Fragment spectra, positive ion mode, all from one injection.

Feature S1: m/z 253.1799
mz[67.0551] = 9 (C5H7+)
mz[79.0550] = 10 (C6H7+)
mz[81.0706] = 36 (C6H9+)
mz[91.0548] = 12 (C7H7+)
mz[93.0705] = 14 (C7H9+)
mz[98.9847] = 34
mz[105.0703] = 15 (C8H9+)
mz[107.0496] = 27 (C7H7O+)
mz[107.0860] = 11 (C8H11+)
mz[111.0809] = 28 (C7H11O+)
mz[119.0859] = 16 (C9H11+)
mz[121.1015] = 13 (C9H13+)
mz[133.1014] = 17 (C10H13+)
mz[165.0911] = 16 (C10H13O2+)
mz[177.1275] = 73 (C12H17O+)
mz[217.1589] = 15 (C15H21O+)
mz[235.1693] = 100 (C15H23O2+)
mz[253.1800] = 27 (C15H25O3+ (precursor))
Annotation: Ion C15H25O3+, likely [M+H]+ of C15H24O3; structure open. CE 27.5.

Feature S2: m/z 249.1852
mz[55.0551] = 18 (C4H7+)
mz[67.0551] = 32 (C5H7+)
mz[69.0707] = 22 (C5H9+)
mz[79.0549] = 90 (C6H7+)
mz[81.0706] = 37 (C6H9+)
mz[91.0548] = 37 (C7H7+)
mz[93.0705] = 100 (C7H9+)
mz[95.0861] = 25 (C7H11+)
mz[105.0703] = 27 (C8H9+)
mz[107.0860] = 47 (C8H11+)
mz[109.1016] = 14 (C8H13+)
mz[119.0858] = 20 (C9H11+)
mz[121.1015] = 56 (C9H13+)
mz[133.1014] = 29 (C10H13+)
mz[135.1170] = 44 (C10H15+)
mz[147.1169] = 26 (C11H15+)
mz[189.1639] = 10 (C14H21+)
mz[249.1851] = 96 (C16H25O2+ (precursor))
Annotation: Ion formula C16H25O2+; adduct and structure open. CE 27.5.

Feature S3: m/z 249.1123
mz[91.0548] = 5 (C7H7+)
mz[115.0546] = 5 (C9H7+)
mz[122.0273] = 5
mz[128.0622] = 7 (C10H8+•)
mz[129.0701] = 16 (C10H9+)
mz[131.0857] = 15 (C10H11+)
mz[141.0699] = 7 (C11H9+)
mz[144.0570] = 8 (C10H8O+•)
mz[157.0649] = 8 (C11H9O+)
mz[159.0806] = 21 (C11H11O+)
mz[161.0961] = 7 (C11H13O+)
mz[170.0727] = 7 (C12H10O+•)
mz[171.0805] = 6 (C12H11O+)
mz[187.0755] = 15 (C12H11O2+)
mz[189.0910] = 9 (C12H13O2+)
mz[204.0782] = 12 (C12H12O3+•)
mz[231.1015] = 6 (C14H15O3+)
mz[249.1121] = 100 (C14H17O4+ (precursor))
Annotation: Ion formula C14H17O4+; adduct and structure open. CE 27.5.

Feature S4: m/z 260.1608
mz[56.0504] = 5 (C3H6N+)
mz[83.0611] = 32 (C4H7N2+)
mz[84.0451] = 45 (C4H6NO+)
mz[84.0815] = 23 (C5H10N+)
mz[86.0971] = 100 (C5H12N+)
mz[98.9761] = 3
mz[101.0717] = 4
mz[129.0661] = 4
mz[129.1024] = 4 (C6H13N2O+)
mz[130.0864] = 3
mz[132.1021] = 15 (C6H14NO2+)
mz[147.1126] = 4
mz[157.1337] = 35 (C8H17N2O+)
mz[185.1287] = 14 (C9H17N2O2+)
mz[196.1451] = 5 (C10H18N3O+)
mz[197.1287] = 17 (C10H17N2O2+)
mz[242.1502] = 39 (C11H20N3O3+)
mz[243.1343] = 23 (C11H19N2O4+)
Annotation: Ion C11H22N3O4+, likely [M+H]+ of C11H21N3O4; structure open. CE 27.5.

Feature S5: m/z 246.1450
mz[69.0707] = 47 (C5H9+)
mz[84.0451] = 17 (C4H6NO+)
mz[84.0816] = 25 (C5H10N+)
mz[85.0405] = 14 (C3H5N2O+)
mz[86.0971] = 100 (C5H12N+)
mz[87.0560] = 65 (C3H7N2O+)
mz[98.0242] = 19 (C4H4NO2+)
mz[110.0241] = 59 (C5H4NO2+)
mz[113.1078] = 44 (C6H13N2+)
mz[132.1020] = 18 (C6H14NO2+)
mz[141.1023] = 79 (C7H13N2O+)
mz[143.1181] = 54 (C7H15N2O+)
mz[166.0865] = 60 (C9H12NO2+)
mz[187.1080] = 51 (C8H15N2O3+)
mz[200.1404] = 25 (C9H18N3O2+)
mz[202.1076] = 35 (C9H16NO4+)
mz[212.0919] = 75
mz[229.1186] = 50 (C10H17N2O4+)
Annotation: Ion C10H20N3O4+, likely [M+H]+ of C10H19N3O4; structure open. Likely class: Carboxylic acids and derivatives. CE 27.5.
Structure candidates for C10H19N3O4 [M+H]+, most likely first: Asparaginyl-Isoleucine, CCC(C)C(NC(=O)C(N)CC(N)=O)C(=O)O 18%; Asn-Leu, CC(C)CC(NC(=O)C(N)CC(N)=O)C(=O)O 4%; not listed 78%

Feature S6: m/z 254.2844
mz[55.0552] = 10 (C4H7+)
mz[57.0708] = 4 (C4H9+)
mz[58.0661] = 9 (C3H8N+)
mz[67.0549] = 1 (C5H7+)
mz[69.0708] = 13 (C5H9+)
mz[71.0863] = 2 (C5H11+)
mz[72.0816] = 1
mz[81.0705] = 1 (C6H9+)
mz[83.0863] = 8 (C6H11+)
mz[85.1018] = 1 (C6H13+)
mz[91.0549] = 2
mz[97.1018] = 5 (C7H13+)
mz[98.9848] = 3
mz[111.1171] = 1 (C8H15+)
mz[184.2061] = 2 (C12H26N+)
mz[254.2845] = 100 (C17H36N+ (precursor))
Annotation: Ion C17H36N+, likely [M+H]+ of C17H35N; structure open. Likely class: Organonitrogen compounds. CE 27.5.

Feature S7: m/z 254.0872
mz[61.0293] = 9 (C2H5O2+)
mz[71.0135] = 7 (C3H3O2+)
mz[75.0448] = 15 (C3H7O2+)
mz[87.0446] = 3
mz[89.0240] = 2
mz[103.0395] = 16 (C4H7O3+)
mz[131.0341] = 5 (C5H7O4+)
mz[159.0291] = 40 (C6H7O5+)
mz[187.0240] = 3
mz[219.0502] = 100 (C8H11O7+)
Annotation: Ion C8H16NO8+, likely [M+NH4]+ of C8H12O8; structure open. CE 27.5.
Structure candidates for C8H12O8 [M+NH4]+, most likely first: COC(=O)C(O)C(O)(C(=O)OC)C(=O)OC (in silico) 13%; COC(=O)C(O)C(O)(CC(=O)O)C(=O)OC 9%; not listed 78%

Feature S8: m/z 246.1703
mz[67.0551] = 4 (C5H7+)
mz[69.0708] = 6 (C5H9+)
mz[95.0497] = 7 (C6H7O+)
mz[95.0862] = 6 (C7H11+)
mz[109.1017] = 100 (C8H13+)
mz[119.0855] = 5 (C9H11+)
mz[123.1173] = 13 (C9H15+)
mz[127.1121] = 40 (C8H15O+)
mz[133.1012] = 6 (C10H13+)
mz[137.0963] = 10 (C9H13O+)
mz[151.1118] = 3
mz[155.1071] = 10 (C9H15O2+)
mz[161.0965] = 8 (C11H13O+)
mz[173.1175] = 6 (C9H17O3+)
mz[179.1069] = 25 (C11H15O2+)
mz[197.1175] = 60 (C11H17O3+)
mz[211.1333] = 22 (C12H19O3+)
mz[229.1438] = 4 (C12H21O4+)
Annotation: Ion formula C12H24NO4+; adduct and structure open. Likely class: Keto acids and derivatives. CE 27.5.

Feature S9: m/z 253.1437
mz[55.0551] = 9 (C4H7+)
mz[57.0344] = 17 (C3H5O+)
mz[67.0551] = 31 (C5H7+)
mz[79.0549] = 20 (C6H7+)
mz[81.0342] = 13 (C5H5O+)
mz[81.0705] = 22 (C6H9+)
mz[83.0498] = 20 (C5H7O+)
mz[91.0548] = 100 (C7H7+)
mz[93.0704] = 10 (C7H9+)
mz[98.9847] = 18
mz[105.0703] = 34 (C8H9+)
mz[107.0496] = 10 (C7H7O+)
mz[119.0859] = 15 (C9H11+)
mz[133.1013] = 38 (C10H13+)
mz[149.0961] = 10 (C10H13O+)
mz[161.0963] = 15 (C11H13O+)
mz[179.1067] = 9 (C11H15O2+)
mz[253.1439] = 26 (C14H21O4+ (precursor))
Annotation: Ion formula C14H21O4+; adduct and structure open. CE 27.5.

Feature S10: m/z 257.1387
mz[53.0396] = 3
mz[57.0344] = 2
mz[67.0551] = 5 (C5H7+)
mz[79.0549] = 3
mz[81.0342] = 100 (C5H5O+)
mz[81.0706] = 3
mz[83.0498] = 2
mz[91.0549] = 12 (C7H7+)
mz[93.0704] = 7 (C7H9+)
mz[95.0861] = 3
mz[109.1015] = 3
mz[119.0859] = 13 (C9H11+)
mz[121.0650] = 5 (C8H9O+)
mz[137.0962] = 15 (C9H13O+)
mz[147.0804] = 5 (C10H11O+)
mz[165.0912] = 35 (C10H13O2+)
mz[239.1277] = 6 (C13H19O4+)
mz[257.1383] = 2 (C13H21O5+ (precursor))
Annotation: Ion formula C13H21O5+; adduct and structure open. CE 27.5.

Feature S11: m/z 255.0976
mz[55.0187] = 2 (C3H3O+)
mz[56.9657] = 2
mz[57.0344] = 3 (C3H5O+)
mz[69.0342] = 2 (C4H5O+)
mz[73.0292] = 2 (C3H5O2+)
mz[80.0501] = 2
mz[85.0291] = 3 (C4H5O2+)
mz[96.9284] = 2
mz[106.0293] = 6 (C6H4NO+)
mz[123.0556] = 100 (C6H7N2O+)
mz[124.0397] = 4
mz[133.0497] = 3 (C5H9O4+ (*C1OC(CO)C(O)C1O))
Annotation: [M]+ of Nicotinamide riboside (C11H15N2O5); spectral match. NC(=O)c1ccc[n+](C2OC(CO)C(O)C2O)c1. Compound class: Organic oxygen compounds / Organooxygen compounds. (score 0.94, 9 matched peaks). CE 27.5.

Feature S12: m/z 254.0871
mz[61.0293] = 5 (C2H5O2+)
mz[70.9556] = 3
mz[71.0135] = 7 (C3H3O2+)
mz[75.0448] = 17 (C3H7O2+)
mz[87.0449] = 3
mz[103.0395] = 22 (C4H7O3+)
mz[131.0338] = 7 (C5H7O4+)
mz[159.0290] = 59 (C6H7O5+)
mz[187.0240] = 3
mz[219.0502] = 100 (C8H11O7+)
Annotation: Ion C8H16NO8+, likely [M+NH4]+ of C8H12O8; structure open. CE 27.5.
Structure candidates for C8H12O8 [M+NH4]+, most likely first: COC(=O)C(O)C(O)(C(=O)OC)C(=O)OC (in silico) 13%; COC(=O)C(O)C(O)(CC(=O)O)C(=O)OC 9%; not listed 78%

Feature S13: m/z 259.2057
mz[69.0707] = 44 (C5H9+)
mz[71.0500] = 40 (C4H7O+)
mz[85.0654] = 24 (C5H9O+)
mz[95.0862] = 25 (C7H11+)
mz[105.0705] = 33 (C8H9+)
mz[107.0861] = 30 (C8H11+)
mz[111.0809] = 25 (C7H11O+)
mz[119.0859] = 75 (C9H11+)
mz[123.1171] = 31 (C9H15+)
mz[133.1014] = 49 (C10H13+)
mz[135.0807] = 24 (C9H11O+)
mz[145.1013] = 43 (C11H13+)
mz[147.1169] = 26 (C11H15+)
mz[159.1171] = 41 (C12H15+)
mz[161.1327] = 52 (C12H17+)
mz[175.1484] = 100 (C13H19+)
mz[201.1639] = 28 (C15H21+)
mz[259.2058] = 99 (C18H27O+ (precursor))
Annotation: Ion formula C18H27O+; adduct and structure open. Likely class: Prenol lipids. CE 27.5.

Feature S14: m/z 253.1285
mz[56.9656] = 2
mz[61.0293] = 2
mz[69.0343] = 5 (C4H5O+)
mz[73.0656] = 100 (C4H9O+)
mz[81.0342] = 2
mz[84.0815] = 3
mz[85.0291] = 21 (C4H5O2+)
mz[86.0972] = 2
mz[91.0760] = 5 (C4H11O2+)
mz[97.0291] = 4 (C5H5O2+)
mz[98.9848] = 25
mz[127.0389] = 3
mz[145.0494] = 3
Annotation: Ion C10H21O7+, likely [M+H]+ of C10H20O7; structure open. CE 27.5.

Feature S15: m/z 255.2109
mz[67.0551] = 7 (C5H7+)
mz[81.0706] = 10 (C6H9+)
mz[91.0548] = 7 (C7H7+)
mz[93.0705] = 9 (C7H9+)
mz[95.0861] = 11 (C7H11+)
mz[105.0704] = 15 (C8H9+)
mz[107.0860] = 7 (C8H11+)
mz[109.1016] = 8 (C8H13+)
mz[117.0702] = 6 (C9H9+)
mz[119.0859] = 9 (C9H11+)
mz[121.1015] = 6 (C9H13+)
mz[131.0857] = 9 (C10H11+)
mz[145.1013] = 23 (C11H13+)
mz[147.1170] = 11 (C11H15+)
mz[159.1170] = 21 (C12H15+)
mz[161.1327] = 20 (C12H17+)
mz[173.1327] = 12 (C13H17+)
mz[255.2109] = 100 (C19H27+ (precursor))
Annotation: Ion formula C19H27+; adduct and structure open. Likely class: Steroids and steroid derivatives. CE 27.5.
Structure candidates for C19H30O2 [M+H-2H2O]+, most likely first: CC12C=CCC1C1C(O)CC3CC(O)CCC3(C)C1CC2 10%; not listed 90%

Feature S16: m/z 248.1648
mz[118.0655] = 4 (C8H8N+)
mz[132.0811] = 2 (C9H10N+)
mz[134.0964] = 1 (C9H12N+)
mz[146.0965] = 2 (C10H12N+)
mz[160.1125] = 1 (C11H14N+)
mz[174.1280] = 1 (C12H16N+)
mz[176.1435] = 11 (C12H18N+)
mz[190.0864] = 11 (C11H12NO2+)
mz[202.1595] = 2 (C14H20N+)
mz[203.1668] = 1
mz[204.1021] = 5 (C12H14NO2+)
mz[205.1102] = 2 (C12H15NO2+•)
mz[218.1177] = 5 (C13H16NO2+)
mz[248.1647] = 100 (C15H22NO2+ (precursor))
Annotation: Ion C15H22NO2+, likely [M+H]+ of C15H21NO2; structure open. CE 27.5.

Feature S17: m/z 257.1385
mz[53.0395] = 2
mz[57.0344] = 2
mz[67.0551] = 5 (C5H7+)
mz[79.0550] = 3
mz[81.0342] = 100 (C5H5O+)
mz[81.0705] = 3
mz[83.0498] = 3
mz[91.0549] = 11 (C7H7+)
mz[93.0705] = 6 (C7H9+)
mz[95.0861] = 4
mz[119.0859] = 13 (C9H11+)
mz[121.0651] = 3
mz[137.0963] = 14 (C9H13O+)
mz[147.0804] = 4
mz[165.0912] = 33 (C10H13O2+)
mz[239.1282] = 6 (C13H19O4+)
mz[257.1375] = 2 (C13H21O5+ (precursor))
Annotation: Ion formula C13H21O5+; adduct and structure open. CE 27.5.

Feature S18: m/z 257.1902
mz[67.0551] = 17 (C5H7+)
mz[91.0549] = 17 (C7H7+)
mz[93.0705] = 17 (C7H9+)
mz[105.0704] = 24 (C8H9+)
mz[119.0860] = 19 (C9H11+)
mz[121.1015] = 74 (C9H13+)
mz[131.0857] = 31 (C10H11+)
mz[135.0806] = 25 (C9H11O+)
mz[143.0857] = 21 (C11H11+)
mz[145.1013] = 40 (C11H13+)
mz[157.1013] = 19 (C12H13+)
mz[159.1170] = 18 (C12H15+)
mz[171.1172] = 15 (C13H15+)
mz[173.1327] = 21 (C13H17+)
mz[183.1172] = 16 (C14H15+)
mz[199.1484] = 33 (C15H19+)
mz[239.1794] = 29 (C18H23+)
mz[257.1902] = 100 (C18H25O+ (precursor))
Annotation: Ion formula C18H25O+; adduct and structure open. Likely class: Prenol lipids. CE 27.5.

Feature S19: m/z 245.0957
mz[79.0550] = 4 (C6H7+)
mz[81.0581] = 3
mz[81.0706] = 4 (C6H9+)
mz[84.0451] = 2
mz[96.0814] = 15 (C6H10N+)
mz[106.0655] = 2
mz[124.0760] = 100 (C7H10NO+)
mz[130.0501] = 2
mz[156.0478] = 13 (C7H10NOS+)
mz[199.0903] = 7 (C9H15N2OS+)
mz[245.0959] = 12 (C10H17N2O3S+ (precursor))
Annotation: Ion C10H17N2O3S+, likely [M+H]+ of C10H16N2O3S; structure open. Likely class: Carboxylic acids and derivatives. CE 27.5.
Structure candidates for C10H16N2O3S [M+H]+, most likely first: NC(CSC1CC(=O)N2CCCC12)C(=O)O (in silico) 16%; CCC(C)(O)C(=CC#N)SCC(N)C(=O)O 3%; not listed 81%

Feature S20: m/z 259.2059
mz[55.0552] = 18 (C4H7+)
mz[67.0551] = 32 (C5H7+)
mz[79.0550] = 22 (C6H7+)
mz[81.0706] = 27 (C6H9+)
mz[91.0549] = 43 (C7H7+)
mz[93.0341] = 30 (C6H5O+)
mz[93.0705] = 24 (C7H9+)
mz[95.0862] = 27 (C7H11+)
mz[105.0704] = 32 (C8H9+)
mz[117.0702] = 18 (C9H9+)
mz[119.0858] = 25 (C9H11+)
mz[121.0652] = 44 (C8H9O+)
mz[131.0858] = 33 (C10H11+)
mz[133.1013] = 20 (C10H13+)
mz[143.0859] = 20 (C11H11+)
mz[145.1015] = 25 (C11H13+)
mz[159.1171] = 17 (C12H15+)
mz[259.2059] = 100 (C18H27O+ (precursor))
Annotation: Ion formula C18H27O+; adduct and structure open. CE 27.5.

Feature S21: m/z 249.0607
mz[53.0395] = 13 (C4H5+)
mz[69.0344] = 94 (C4H5O+)
mz[71.0500] = 14 (C4H7O+)
mz[81.0342] = 46 (C5H5O+)
mz[85.0291] = 100 (C4H5O2+)
mz[87.0083] = 41 (C3H3O3+)
mz[91.0549] = 14 (C7H7+)
mz[93.0703] = 13 (C7H9+)
mz[97.0290] = 51 (C5H5O2+)
mz[98.9760] = 15
mz[99.0446] = 31 (C5H7O2+)
mz[105.0187] = 15 (C3H5O4+)
mz[109.0289] = 32 (C6H5O2+)
mz[127.0393] = 69 (C6H7O3+)
mz[129.0702] = 14
mz[131.0854] = 13
mz[145.0495] = 13 (C6H9O4+)
mz[159.0805] = 16
Annotation: Ion formula C9H13O8+; adduct and structure open. CE 27.5.
Structure candidates for C9H14O9 [M+H-H2O]+, most likely first: O=C(O)CC(=O)OCC1OC(O)C(O)C(O)C1O 27%; not listed 73%

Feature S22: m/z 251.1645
mz[55.0551] = 6 (C4H7+)
mz[69.0707] = 9 (C5H9+)
mz[79.0550] = 6 (C6H7+)
mz[81.0706] = 6 (C6H9+)
mz[83.0498] = 10 (C5H7O+)
mz[91.0548] = 3
mz[93.0705] = 22 (C7H9+)
mz[95.0861] = 6 (C7H11+)
mz[98.9847] = 19
mz[105.0704] = 7 (C8H9+)
mz[107.0861] = 4 (C8H11+)
mz[109.0652] = 3
mz[111.0444] = 11 (C6H7O2+)
mz[111.1173] = 4
mz[121.1015] = 36 (C9H13+)
mz[149.0963] = 15 (C10H13O+)
mz[167.1068] = 100 (C10H15O2+)
mz[251.1640] = 13 (C15H23O3+ (precursor))
Annotation: Ion formula C15H23O3+; adduct and structure open. CE 27.5.

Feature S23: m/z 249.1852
mz[55.0551] = 29 (C4H7+)
mz[67.0551] = 29 (C5H7+)
mz[69.0707] = 20 (C5H9+)
mz[79.0550] = 81 (C6H7+)
mz[81.0706] = 37 (C6H9+)
mz[91.0549] = 40 (C7H7+)
mz[93.0705] = 100 (C7H9+)
mz[95.0861] = 35 (C7H11+)
mz[105.0703] = 30 (C8H9+)
mz[107.0860] = 56 (C8H11+)
mz[109.0652] = 16 (C7H9O+)
mz[109.1016] = 19 (C8H13+)
mz[119.0859] = 26 (C9H11+)
mz[121.1015] = 58 (C9H13+)
mz[133.1014] = 29 (C10H13+)
mz[135.1170] = 35 (C10H15+)
mz[147.1168] = 20 (C11H15+)
mz[249.1852] = 96 (C16H25O2+ (precursor))
Annotation: Ion formula C16H25O2+; adduct and structure open. CE 27.5.

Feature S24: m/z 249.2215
mz[67.0551] = 97 (C5H7+)
mz[69.0707] = 12 (C5H9+)
mz[79.0550] = 31 (C6H7+)
mz[81.0706] = 100 (C6H9+)
mz[91.0550] = 20 (C7H7+)
mz[93.0705] = 37 (C7H9+)
mz[95.0861] = 77 (C7H11+)
mz[105.0703] = 12 (C8H9+)
mz[107.0861] = 15 (C8H11+)
mz[109.1017] = 18 (C8H13+)
mz[119.0861] = 12 (C9H11+)
mz[121.1015] = 11 (C9H13+)
mz[133.1014] = 17 (C10H13+)
mz[137.1326] = 14 (C10H17+)
mz[149.1330] = 12 (C11H17+)
mz[161.1326] = 14 (C12H17+)
mz[231.2109] = 15 (C17H27+)
mz[249.2215] = 28 (C17H29O+ (precursor))
Annotation: Ion formula C17H29O+; adduct and structure open. CE 27.5.

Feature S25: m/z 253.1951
mz[81.0706] = 5 (C6H9+)
mz[93.0704] = 5 (C7H9+)
mz[95.0861] = 5 (C7H11+)
mz[98.9847] = 6
mz[105.0704] = 8 (C8H9+)
mz[107.0860] = 4 (C8H11+)
mz[131.0857] = 5 (C10H11+)
mz[143.0857] = 11 (C11H11+)
mz[145.1012] = 8 (C11H13+)
mz[147.1169] = 9 (C11H15+)
mz[155.0855] = 4 (C12H11+)
mz[157.1013] = 13 (C12H13+)
mz[159.1170] = 12 (C12H15+)
mz[171.1169] = 8 (C13H15+)
mz[183.1170] = 6 (C14H15+)
mz[197.1327] = 10 (C15H17+)
mz[211.1483] = 5 (C16H19+)
mz[253.1951] = 100 (C19H25+ (precursor))
Annotation: Ion formula C19H25+; adduct and structure open. CE 27.5.

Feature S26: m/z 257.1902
mz[95.0861] = 14 (C7H11+)
mz[105.0704] = 10 (C8H9+)
mz[117.0704] = 11 (C9H9+)
mz[119.0859] = 11 (C9H11+)
mz[121.1016] = 18 (C9H13+)
mz[131.0858] = 21 (C10H11+)
mz[133.1013] = 10 (C10H13+)
mz[145.1013] = 26 (C11H13+)
mz[157.1013] = 20 (C12H13+)
mz[159.1171] = 20 (C12H15+)
mz[171.1171] = 12 (C13H15+)
mz[173.1327] = 16 (C13H17+)
mz[183.1165] = 10 (C14H15+)
mz[199.1484] = 15 (C15H19+)
mz[213.1639] = 14 (C16H21+)
mz[215.1794] = 13 (C16H23+)
mz[239.1794] = 16 (C18H23+)
mz[257.1903] = 100 (C18H25O+ (precursor))
Annotation: Ion formula C18H25O+; adduct and structure open. CE 27.5.

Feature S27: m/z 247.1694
mz[67.0551] = 34 (C5H7+)
mz[79.0550] = 41 (C6H7+)
mz[81.0706] = 54 (C6H9+)
mz[91.0549] = 45 (C7H7+)
mz[93.0705] = 60 (C7H9+)
mz[95.0862] = 32 (C7H11+)
mz[105.0703] = 37 (C8H9+)
mz[107.0861] = 100 (C8H11+)
mz[119.0859] = 44 (C9H11+)
mz[121.1014] = 35 (C9H13+)
mz[125.0965] = 50 (C8H13O+)
mz[131.0859] = 34 (C10H11+)
mz[145.1013] = 34 (C11H13+)
mz[159.1171] = 33 (C12H15+)
mz[171.1169] = 29 (C13H15+)
mz[189.1275] = 35 (C13H17O+)
mz[229.1586] = 27 (C16H21O+)
mz[247.1697] = 92 (C16H23O2+ (precursor))
Annotation: Ion formula C16H23O2+; adduct and structure open. CE 27.5.

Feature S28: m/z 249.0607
mz[53.0395] = 14 (C4H5+)
mz[55.0188] = 13 (C3H3O+)
mz[57.0345] = 13 (C3H5O+)
mz[69.0343] = 100 (C4H5O+)
mz[71.0500] = 14 (C4H7O+)
mz[79.0550] = 13 (C6H7+)
mz[81.0342] = 61 (C5H5O+)
mz[81.0708] = 15 (C6H9+)
mz[85.0291] = 90 (C4H5O2+)
mz[87.0084] = 41 (C3H3O3+)
mz[93.0707] = 14 (C7H9+)
mz[95.0862] = 16
mz[97.0290] = 48 (C5H5O2+)
mz[99.0447] = 38 (C5H7O2+)
mz[105.0701] = 14
mz[109.0288] = 44 (C6H5O2+)
mz[127.0393] = 73 (C6H7O3+)
mz[189.0911] = 18
Annotation: Ion formula C9H13O8+; adduct and structure open. CE 27.5.
Structure candidates for C9H14O9 [M+H-H2O]+, most likely first: O=C(O)CC(=O)OCC1OC(O)C(O)C(O)C1O 27%; not listed 73%

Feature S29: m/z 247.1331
mz[55.0551] = 17 (C4H7+)
mz[57.0708] = 10 (C4H9+)
mz[69.0343] = 22 (C4H5O+)
mz[83.0498] = 100 (C5H7O+)
mz[119.0859] = 9 (C9H11+)
mz[131.0857] = 8 (C10H11+)
mz[145.0650] = 13 (C10H9O+)
mz[147.0805] = 9 (C10H11O+)
mz[155.0856] = 10 (C12H11+)
mz[159.0807] = 10 (C11H11O+)
mz[168.0935] = 10 (C13H12+•)
mz[173.0597] = 10 (C11H9O2+)
mz[183.1169] = 14 (C14H15+)
mz[196.0884] = 15 (C14H12O+•)
mz[201.1274] = 22 (C14H17O+)
mz[211.1118] = 28 (C15H15O+)
mz[229.1224] = 78 (C15H17O2+)
mz[247.1328] = 39 (C15H19O3+ (precursor))
Annotation: Ion formula C15H19O3+; adduct and structure open. CE 27.5.

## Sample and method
Species named by the depositors: Solanum nigrum
Instrument: Q Exactive
Dataset: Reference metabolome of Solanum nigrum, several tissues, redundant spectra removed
